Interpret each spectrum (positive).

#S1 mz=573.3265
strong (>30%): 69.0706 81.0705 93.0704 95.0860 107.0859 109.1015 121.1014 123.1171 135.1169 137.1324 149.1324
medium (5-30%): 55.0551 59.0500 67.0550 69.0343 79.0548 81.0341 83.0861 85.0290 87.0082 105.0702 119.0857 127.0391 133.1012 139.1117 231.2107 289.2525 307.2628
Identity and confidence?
The ion is C29H49O11+. CE 27.5.
Peaks:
307.2628 C20H35O2+
289.2525 C20H33O+
231.2107 C17H27+
149.1324 C11H17+
139.1117 C9H15O+
137.1324 C10H17+
135.1169 C10H15+
133.1012 C10H13+
127.0391 C6H7O3+
123.1171 C9H15+
121.1014 C9H13+
119.0857 C9H11+
109.1015 C8H13+
107.0859 C8H11+
105.0702 C8H9+
95.0860 C7H11+
93.0704 C7H9+
87.0082 C3H3O3+
85.0290 C4H5O2+
83.0861 C6H11+
81.0705 C6H9+
81.0341 C5H5O+
79.0548 C6H7+
69.0706 C5H9+
69.0343 C4H5O+
67.0550 C5H7+
59.0500 C3H7O+
55.0551 C4H7+

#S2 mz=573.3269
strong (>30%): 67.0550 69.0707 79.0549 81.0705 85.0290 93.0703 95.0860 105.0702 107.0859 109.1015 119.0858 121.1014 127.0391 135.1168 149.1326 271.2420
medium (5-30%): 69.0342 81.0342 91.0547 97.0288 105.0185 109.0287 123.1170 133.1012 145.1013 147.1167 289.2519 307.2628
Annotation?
The ion is C29H49O11+. CE 27.5.
Peaks:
307.2628 C20H35O2+
289.2519 C20H33O+
271.2420 C20H31+
149.1326 C11H17+
147.1167 C11H15+
145.1013 C11H13+
135.1168 C10H15+
133.1012 C10H13+
127.0391 C6H7O3+
123.1170 C9H15+
121.1014 C9H13+
119.0858 C9H11+
109.1015 C8H13+
109.0287 C6H5O2+
107.0859 C8H11+
105.0702 C8H9+
105.0185 C3H5O4+
97.0288 C5H5O2+
95.0860 C7H11+
93.0703 C7H9+
91.0547 C7H7+
85.0290 C4H5O2+
81.0705 C6H9+
81.0342 C5H5O+
79.0549 C6H7+
69.0707 C5H9+
69.0342 C4H5O+
67.0550 C5H7+

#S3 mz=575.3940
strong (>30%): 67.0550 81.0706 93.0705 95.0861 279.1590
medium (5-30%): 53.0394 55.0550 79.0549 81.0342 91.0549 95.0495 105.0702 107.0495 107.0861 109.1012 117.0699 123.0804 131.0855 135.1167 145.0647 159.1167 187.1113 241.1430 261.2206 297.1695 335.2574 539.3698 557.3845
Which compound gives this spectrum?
The ion is C34H55O7+. CE 27.5.
Peaks:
557.3845 C34H53O6+ loss of H2O
335.2574 C21H35O3+
297.1695 C16H25O5+
279.1590 C16H23O4+
241.1430 C13H21O4+
187.1113 C13H15O+
159.1167 C12H15+
145.0647 C10H9O+
135.1167 C10H15+
131.0855 C10H11+
123.0804 C8H11O+
117.0699 C9H9+
109.1012 C8H13+
107.0861 C8H11+
107.0495 C7H7O+
105.0702 C8H9+
95.0861 C7H11+
95.0495 C6H7O+
93.0705 C7H9+
91.0549 C7H7+
81.0706 C6H9+
81.0342 C5H5O+
79.0549 C6H7+
67.0550 C5H7+
55.0550 C4H7+
53.0394 C4H5+

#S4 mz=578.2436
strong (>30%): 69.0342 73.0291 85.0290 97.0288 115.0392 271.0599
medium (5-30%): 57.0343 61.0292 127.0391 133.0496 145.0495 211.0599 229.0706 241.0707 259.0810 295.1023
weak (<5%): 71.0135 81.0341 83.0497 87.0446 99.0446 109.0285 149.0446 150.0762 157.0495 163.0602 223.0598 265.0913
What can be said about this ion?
Likely formula C25H36O14 ([M+NH4]+, ion C25H40NO14+). CE 27.5.
Peaks:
295.1023 C11H19O9+
271.0599 C15H11O5+
259.0810 C11H15O7+
241.0707 C11H13O6+
229.0706 C10H13O6+
223.0598 C11H11O5+
211.0599 C10H11O5+
163.0602 C6H11O5+
145.0495 C6H9O4+
133.0496 C5H9O4+
127.0391 C6H7O3+
115.0392 C5H7O3+
97.0288 C5H5O2+
85.0290 C4H5O2+
73.0291 C3H5O2+
69.0342 C4H5O+
61.0292 C2H5O2+
57.0343 C3H5O+

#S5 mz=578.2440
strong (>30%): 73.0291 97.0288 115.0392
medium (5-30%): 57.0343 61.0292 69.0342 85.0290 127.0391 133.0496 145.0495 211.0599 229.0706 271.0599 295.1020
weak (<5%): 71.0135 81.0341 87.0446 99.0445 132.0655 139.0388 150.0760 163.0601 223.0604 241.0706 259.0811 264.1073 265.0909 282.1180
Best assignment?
Likely formula C25H36O14 ([M+NH4]+, ion C25H40NO14+). CE 27.5.
Peaks:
295.1020 C11H19O9+
271.0599 C15H11O5+
229.0706 C10H13O6+
211.0599 C10H11O5+
150.0760 C5H12NO4+
145.0495 C6H9O4+
133.0496 C5H9O4+
127.0391 C6H7O3+
115.0392 C5H7O3+
97.0288 C5H5O2+
85.0290 C4H5O2+
73.0291 C3H5O2+
69.0342 C4H5O+
61.0292 C2H5O2+
57.0343 C3H5O+

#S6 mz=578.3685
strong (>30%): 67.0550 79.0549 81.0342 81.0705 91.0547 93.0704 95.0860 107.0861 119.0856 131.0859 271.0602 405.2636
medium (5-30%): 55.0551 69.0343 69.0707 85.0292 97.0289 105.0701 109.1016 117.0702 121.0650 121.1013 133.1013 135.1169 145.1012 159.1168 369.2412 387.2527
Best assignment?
Likely formula C32H48O8 ([M+NH4]+, ion C32H52NO8+). CE 27.5.
Peaks:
405.2636 C24H37O5+ loss of C8H15NO3
387.2527 C24H35O4+ loss of C8H17NO4
271.0602 C15H11O5+
159.1168 C12H15+
145.1012 C11H13+
135.1169 C10H15+
133.1013 C10H13+
131.0859 C10H11+
121.1013 C9H13+
121.0650 C8H9O+
119.0856 C9H11+
117.0702 C9H9+
109.1016 C8H13+
107.0861 C8H11+
105.0701 C8H9+
97.0289 C5H5O2+
95.0860 C7H11+
93.0704 C7H9+
91.0547 C7H7+
85.0292 C4H5O2+
81.0705 C6H9+
81.0342 C5H5O+
79.0549 C6H7+
69.0707 C5H9+
69.0343 C4H5O+
67.0550 C5H7+
55.0551 C4H7+

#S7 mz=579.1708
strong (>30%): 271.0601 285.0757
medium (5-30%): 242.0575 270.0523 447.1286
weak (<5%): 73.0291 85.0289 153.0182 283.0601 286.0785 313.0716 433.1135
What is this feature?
Likely formula C27H30O14 ([M+H]+, ion C27H31O14+). CE 27.5.
Peaks:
447.1286 C22H23O10+ loss of C5H8O4
285.0757 C16H13O5+
271.0601 C15H11O5+

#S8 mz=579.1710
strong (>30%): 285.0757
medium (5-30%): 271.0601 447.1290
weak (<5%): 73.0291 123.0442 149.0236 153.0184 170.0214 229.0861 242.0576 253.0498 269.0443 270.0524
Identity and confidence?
Likely formula C27H30O14 ([M+H]+, ion C27H31O14+). Class: Isoflavonoids. CE 27.5.
Structure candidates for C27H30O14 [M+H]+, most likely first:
Lanceolarin, COc1ccc(-c2coc3cc(OC4OC(COC5OCC(O)(CO)C5O)C(O)C(O)C4O)cc(O)c3c2=O)cc1, p=7%
COc1ccc(-c2coc3cc(OC4OC(CO)C(O)C(O)C4OC4OCC(O)(CO)C4O)cc(O)c3c2=O)cc1, p=3%
other, p=90%
Peaks:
447.1290 C22H23O10+ loss of C5H8O4
285.0757 C16H13O5+
271.0601 C15H11O5+

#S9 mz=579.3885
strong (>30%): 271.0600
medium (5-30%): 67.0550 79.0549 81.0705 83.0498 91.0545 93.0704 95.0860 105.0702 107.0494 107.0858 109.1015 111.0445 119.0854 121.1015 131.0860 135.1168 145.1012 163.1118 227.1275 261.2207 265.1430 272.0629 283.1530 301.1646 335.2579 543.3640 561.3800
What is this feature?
The ion is C33H55O8+. CE 27.5.
Peaks:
561.3800 C33H53O7+ loss of H2O
335.2579 C21H35O3+
301.1646 C15H25O6+
271.0600 C15H11O5+
265.1430 C15H21O4+
261.2207 C18H29O+
227.1275 C12H19O4+
163.1118 C11H15O+
145.1012 C11H13+
135.1168 C10H15+
131.0860 C10H11+
121.1015 C9H13+
119.0854 C9H11+
111.0445 C6H7O2+
109.1015 C8H13+
107.0858 C8H11+
107.0494 C7H7O+
105.0702 C8H9+
95.0860 C7H11+
93.0704 C7H9+
91.0545 C7H7+
83.0498 C5H7O+
81.0705 C6H9+
79.0549 C6H7+
67.0550 C5H7+

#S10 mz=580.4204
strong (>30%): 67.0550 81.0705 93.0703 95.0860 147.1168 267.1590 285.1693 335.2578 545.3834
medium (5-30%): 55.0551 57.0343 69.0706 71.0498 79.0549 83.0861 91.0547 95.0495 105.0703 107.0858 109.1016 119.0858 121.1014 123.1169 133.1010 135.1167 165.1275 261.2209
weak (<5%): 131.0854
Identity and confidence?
Likely formula C33H54O7 ([M+NH4]+, ion C33H58NO7+). CE 27.5.
Peaks:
545.3834 C33H53O6+ loss of H2O + NH3
335.2578 C21H35O3+
285.1693 C15H25O5+
267.1590 C15H23O4+
261.2209 C18H29O+
165.1275 C11H17O+
147.1168 C11H15+
135.1167 C10H15+
133.1010 C10H13+
131.0854 C10H11+
123.1169 C9H15+
121.1014 C9H13+
119.0858 C9H11+
109.1016 C8H13+
107.0858 C8H11+
105.0703 C8H9+
95.0860 C7H11+
95.0495 C6H7O+
93.0703 C7H9+
91.0547 C7H7+
83.0861 C6H11+
81.0705 C6H9+
79.0549 C6H7+
71.0498 C4H7O+
69.0706 C5H9+
67.0550 C5H7+
57.0343 C3H5O+
55.0551 C4H7+

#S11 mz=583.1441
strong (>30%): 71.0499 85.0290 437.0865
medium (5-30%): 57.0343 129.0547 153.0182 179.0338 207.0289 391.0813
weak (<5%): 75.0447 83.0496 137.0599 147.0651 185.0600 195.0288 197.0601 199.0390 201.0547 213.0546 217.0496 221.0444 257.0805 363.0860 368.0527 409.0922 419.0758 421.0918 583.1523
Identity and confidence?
Likely formula C29H26O13 ([M+H]+, ion C29H27O13+). CE 27.5.
Peaks:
583.1523 C29H27O13+ (precursor)
437.0865 C23H17O9+ loss of C6H10O4
419.0758 C23H15O8+ loss of C6H12O5
391.0813 C22H15O7+ loss of C7H12O6
207.0289 C10H7O5+
199.0390 C12H7O3+
179.0338 C9H7O4+
153.0182 C7H5O4+
129.0547 C6H9O3+
85.0290 C4H5O2+
71.0499 C4H7O+
57.0343 C3H5O+

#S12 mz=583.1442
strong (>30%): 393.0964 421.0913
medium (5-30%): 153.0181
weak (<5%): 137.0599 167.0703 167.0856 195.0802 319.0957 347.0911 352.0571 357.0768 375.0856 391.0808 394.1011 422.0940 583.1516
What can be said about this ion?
Best ion formula, uncertain: C29H27O13+. CE 27.5.
Peaks:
583.1516 C29H27O13+ (precursor)
421.0913 C23H17O8+ loss of C6H10O5
393.0964 C22H17O7+ loss of C7H10O6
153.0181 C7H5O4+

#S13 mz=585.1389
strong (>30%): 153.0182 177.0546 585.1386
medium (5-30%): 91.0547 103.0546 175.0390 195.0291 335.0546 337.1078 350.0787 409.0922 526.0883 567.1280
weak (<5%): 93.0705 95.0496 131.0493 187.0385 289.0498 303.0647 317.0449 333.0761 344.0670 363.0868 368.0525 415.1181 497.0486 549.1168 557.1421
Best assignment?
The ion is C32H25O11+. CE 27.5.
Peaks:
585.1386 C32H25O11+ (precursor)
567.1280 C32H23O10+ loss of H2O
549.1168 C32H21O9+ loss of 2 H2O
526.0883 C29H18O10+•
415.1181 C25H19O6+ loss of C7H6O5
409.0922 C22H17O8+ loss of C10H8O3
363.0868 C21H15O6+
350.0787 C20H14O6+•
337.1078 C20H17O5+
335.0546 C19H11O6+
333.0761 C20H13O5+
303.0647 C19H11O4+
195.0291 C9H7O5+
187.0385 C11H7O3+
177.0546 C10H9O3+
175.0390 C10H7O3+
153.0182 C7H5O4+
131.0493 C9H7O+
103.0546 C8H7+
95.0496 C6H7O+
93.0705 C7H9+
91.0547 C7H7+

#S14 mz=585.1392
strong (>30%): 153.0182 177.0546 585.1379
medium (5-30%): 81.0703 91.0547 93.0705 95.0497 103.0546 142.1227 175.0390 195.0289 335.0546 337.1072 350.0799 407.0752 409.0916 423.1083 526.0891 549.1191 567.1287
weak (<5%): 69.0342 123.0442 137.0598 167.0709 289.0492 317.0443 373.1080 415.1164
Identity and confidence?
The ion is C32H25O11+. CE 27.5.
Peaks:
585.1379 C32H25O11+ (precursor)
567.1287 C32H23O10+ loss of H2O
549.1191 C32H21O9+ loss of 2 H2O
526.0891 C29H18O10+•
423.1083 C23H19O8+ loss of C9H6O3
409.0916 C22H17O8+ loss of C10H8O3
407.0752 C22H15O8+ loss of C10H10O3
373.1080 C23H17O5+
350.0799 C20H14O6+•
337.1072 C20H17O5+
335.0546 C19H11O6+
195.0289 C9H7O5+
177.0546 C10H9O3+
175.0390 C10H7O3+
167.0709 C9H11O3+
153.0182 C7H5O4+
137.0598 C8H9O2+
123.0442 C7H7O2+
103.0546 C8H7+
95.0497 C6H7O+
93.0705 C7H9+
91.0547 C7H7+
81.0703 C6H9+
69.0342 C4H5O+

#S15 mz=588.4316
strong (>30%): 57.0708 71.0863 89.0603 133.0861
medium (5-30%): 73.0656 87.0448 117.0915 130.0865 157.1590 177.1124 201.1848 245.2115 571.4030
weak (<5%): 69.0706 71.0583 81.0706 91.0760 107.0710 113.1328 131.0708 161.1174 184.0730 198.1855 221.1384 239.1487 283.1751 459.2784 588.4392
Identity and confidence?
Likely formula C28H58O11 ([M+NH4]+, ion C28H62NO11+). CE 27.5.
Structure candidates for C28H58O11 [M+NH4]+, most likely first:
CCCCCCCCOCCOCCOCCOCCOCCOCCOCCOCCOCCOCCO, p=43%
other, p=57%
Peaks:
588.4392 C28H62NO11+ (precursor)
245.2115 C14H29O3+
221.1384 C10H21O5+
201.1848 C12H25O2+
177.1124 C8H17O4+
157.1590 C10H21O+
133.0861 C6H13O3+
117.0915 C6H13O2+
107.0710 C4H11O3+
89.0603 C4H9O2+
87.0448 C4H7O2+
73.0656 C4H9O+
71.0863 C5H11+
57.0708 C4H9+

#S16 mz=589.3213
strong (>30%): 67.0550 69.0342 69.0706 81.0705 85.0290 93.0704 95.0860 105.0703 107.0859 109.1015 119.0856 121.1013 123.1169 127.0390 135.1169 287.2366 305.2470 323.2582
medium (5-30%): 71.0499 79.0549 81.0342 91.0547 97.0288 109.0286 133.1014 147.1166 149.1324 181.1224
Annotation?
Likely formula C29H48O12 ([M+H]+, ion C29H49O12+). CE 27.5.
Peaks:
323.2582 C20H35O3+
305.2470 C20H33O2+
287.2366 C20H31O+
181.1224 C11H17O2+
149.1324 C11H17+
147.1166 C11H15+
135.1169 C10H15+
133.1014 C10H13+
127.0390 C6H7O3+
123.1169 C9H15+
121.1013 C9H13+
119.0856 C9H11+
109.1015 C8H13+
109.0286 C6H5O2+
107.0859 C8H11+
105.0703 C8H9+
97.0288 C5H5O2+
95.0860 C7H11+
93.0704 C7H9+
91.0547 C7H7+
85.0290 C4H5O2+
81.0705 C6H9+
81.0342 C5H5O+
79.0549 C6H7+
71.0499 C4H7O+
69.0706 C5H9+
69.0342 C4H5O+
67.0550 C5H7+

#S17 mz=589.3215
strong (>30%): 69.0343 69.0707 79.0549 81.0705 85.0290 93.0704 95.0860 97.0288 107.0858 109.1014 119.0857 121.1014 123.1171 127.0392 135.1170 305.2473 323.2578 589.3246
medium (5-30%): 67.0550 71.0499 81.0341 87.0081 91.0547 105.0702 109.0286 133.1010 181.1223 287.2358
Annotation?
Likely formula C29H48O12 ([M+H]+, ion C29H49O12+). Class: Prenol lipids. CE 27.5.
Peaks:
589.3246 C29H49O12+ (precursor)
323.2578 C20H35O3+
305.2473 C20H33O2+
181.1223 C11H17O2+
135.1170 C10H15+
133.1010 C10H13+
127.0392 C6H7O3+
123.1171 C9H15+
121.1014 C9H13+
119.0857 C9H11+
109.1014 C8H13+
109.0286 C6H5O2+
107.0858 C8H11+
105.0702 C8H9+
97.0288 C5H5O2+
95.0860 C7H11+
93.0704 C7H9+
91.0547 C7H7+
87.0081 C3H3O3+
85.0290 C4H5O2+
81.0705 C6H9+
81.0341 C5H5O+
79.0549 C6H7+
71.0499 C4H7O+
69.0707 C5H9+
69.0343 C4H5O+
67.0550 C5H7+

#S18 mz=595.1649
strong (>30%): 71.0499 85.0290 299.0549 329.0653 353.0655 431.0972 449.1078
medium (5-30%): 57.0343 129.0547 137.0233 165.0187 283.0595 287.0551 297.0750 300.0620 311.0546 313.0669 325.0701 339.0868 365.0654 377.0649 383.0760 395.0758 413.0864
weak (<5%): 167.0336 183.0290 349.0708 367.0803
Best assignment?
The ion is C27H31O15+. CE 27.5.
Peaks:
449.1078 C21H21O11+ loss of C6H10O4
431.0972 C21H19O10+ loss of C6H12O5
413.0864 C21H17O9+ loss of C6H14O6
383.0760 C20H15O8+
353.0655 C19H13O7+
339.0868 C19H15O6+
329.0653 C17H13O7+
325.0701 C18H13O6+
311.0546 C17H11O6+
299.0549 C16H11O6+
297.0750 C17H13O5+
287.0551 C15H11O6+
283.0595 C16H11O5+
183.0290 C8H7O5+
167.0336 C8H7O4+
165.0187 C8H5O4+
137.0233 C7H5O3+
129.0547 C6H9O3+
85.0290 C4H5O2+
71.0499 C4H7O+
57.0343 C3H5O+

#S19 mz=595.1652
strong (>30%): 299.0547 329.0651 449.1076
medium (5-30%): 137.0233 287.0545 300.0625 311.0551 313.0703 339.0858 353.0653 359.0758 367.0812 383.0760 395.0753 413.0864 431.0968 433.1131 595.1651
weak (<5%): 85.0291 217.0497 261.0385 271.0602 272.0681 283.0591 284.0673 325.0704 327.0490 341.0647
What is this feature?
The ion is C27H31O15+. CE 27.5.
Peaks:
595.1651 C27H31O15+ (precursor)
449.1076 C21H21O11+ loss of C6H10O4
433.1131 C21H21O10+ loss of C6H10O5
431.0968 C21H19O10+ loss of C6H12O5
413.0864 C21H17O9+ loss of C6H14O6
383.0760 C20H15O8+
367.0812 C20H15O7+
359.0758 C18H15O8+
353.0653 C19H13O7+
339.0858 C19H15O6+
329.0651 C17H13O7+
325.0704 C18H13O6+
313.0703 C17H13O6+
311.0551 C17H11O6+
300.0625 C16H12O6+•
299.0547 C16H11O6+
287.0545 C15H11O6+
137.0233 C7H5O3+

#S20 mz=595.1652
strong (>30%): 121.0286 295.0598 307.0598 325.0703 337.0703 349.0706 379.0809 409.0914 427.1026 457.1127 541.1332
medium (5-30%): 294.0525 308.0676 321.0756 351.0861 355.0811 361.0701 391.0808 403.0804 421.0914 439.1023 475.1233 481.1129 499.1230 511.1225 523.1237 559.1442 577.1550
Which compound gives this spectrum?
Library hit: Vicenin 2; C27H30O15; [M+H]+; O=c1cc(-c2ccc(O)cc2)oc2c(C3OC(CO)C(O)C(O)C3O)c(O)c(C3OC(CO)C(O)C(O)C3O)c(O)c12. Alternative with the same formula: 5,7-dihydroxy-3-(4-hydroxyphenyl)-6,8-bis[3,4,5-trihydroxy-6-(hydroxymethyl)oxan-2-yl]chromen-4-one (O=c1c(-c2ccc(O)cc2)coc2c(C3OC(CO)C(O)C(O)C3O)c(O)c(C3OC(CO)C(O)C(O)C3O)c(O)c12). (Phenylpropanoids and polyketides > Flavonoids). CE 27.5.
Peaks:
577.1550 C27H29O14+ loss of H2O
559.1442 C27H27O13+ loss of 2 H2O
541.1332 C27H25O12+ loss of 3 H2O
523.1237 C27H23O11+ loss of H8O4
511.1225 C26H23O11+ loss of CH8O4
499.1230 C25H23O11+ loss of C2H8O4
481.1129 C25H21O10+ loss of C2H10O5
475.1233 C23H23O11+ loss of C4H8O4
457.1127 C23H21O10+ loss of C4H10O5
427.1026 C22H19O9+ loss of C5H12O6
355.0811 C19H15O7+
351.0861 C20H15O6+
337.0703 C19H13O6+
325.0703 C18H13O6+
321.0756 C19H13O5+
308.0676 C18H12O5+•
307.0598 C18H11O5+
295.0598 C17H11O5+
294.0525 C17H10O5+•
121.0286 C7H5O2+

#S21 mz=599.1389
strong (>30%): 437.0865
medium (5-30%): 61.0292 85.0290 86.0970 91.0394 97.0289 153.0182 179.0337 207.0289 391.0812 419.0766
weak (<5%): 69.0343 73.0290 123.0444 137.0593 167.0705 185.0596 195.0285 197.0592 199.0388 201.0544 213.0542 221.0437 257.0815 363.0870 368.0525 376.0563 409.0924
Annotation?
Likely formula C29H26O14 ([M+H]+, ion C29H27O14+). CE 27.5.
Peaks:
437.0865 C23H17O9+ loss of C6H10O5
419.0766 C23H15O8+ loss of C6H12O6
391.0812 C22H15O7+
207.0289 C10H7O5+
199.0388 C12H7O3+
179.0337 C9H7O4+
167.0705 C9H11O3+
153.0182 C7H5O4+
97.0289 C5H5O2+
91.0394 C3H7O3+
85.0290 C4H5O2+
61.0292 C2H5O2+

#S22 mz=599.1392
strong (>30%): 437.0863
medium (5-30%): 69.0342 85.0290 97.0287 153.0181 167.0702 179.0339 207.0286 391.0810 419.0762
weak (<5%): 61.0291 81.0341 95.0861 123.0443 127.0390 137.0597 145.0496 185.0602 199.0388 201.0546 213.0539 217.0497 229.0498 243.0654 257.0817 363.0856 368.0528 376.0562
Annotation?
Likely formula C29H26O14 ([M+H]+, ion C29H27O14+). CE 27.5.
Peaks:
437.0863 C23H17O9+ loss of C6H10O5
419.0762 C23H15O8+ loss of C6H12O6
391.0810 C22H15O7+
363.0856 C21H15O6+
207.0286 C10H7O5+
199.0388 C12H7O3+
179.0339 C9H7O4+
167.0702 C9H11O3+
153.0181 C7H5O4+
97.0287 C5H5O2+
85.0290 C4H5O2+
69.0342 C4H5O+

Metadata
Organism listed for the study: Lespedeza thunbergii subsp. Formosa
Acquired on: Q Exactive
Data set: Reference metabolome of Lespedeza thunbergii subsp. Formosa, several tissues, redundant spectra removed
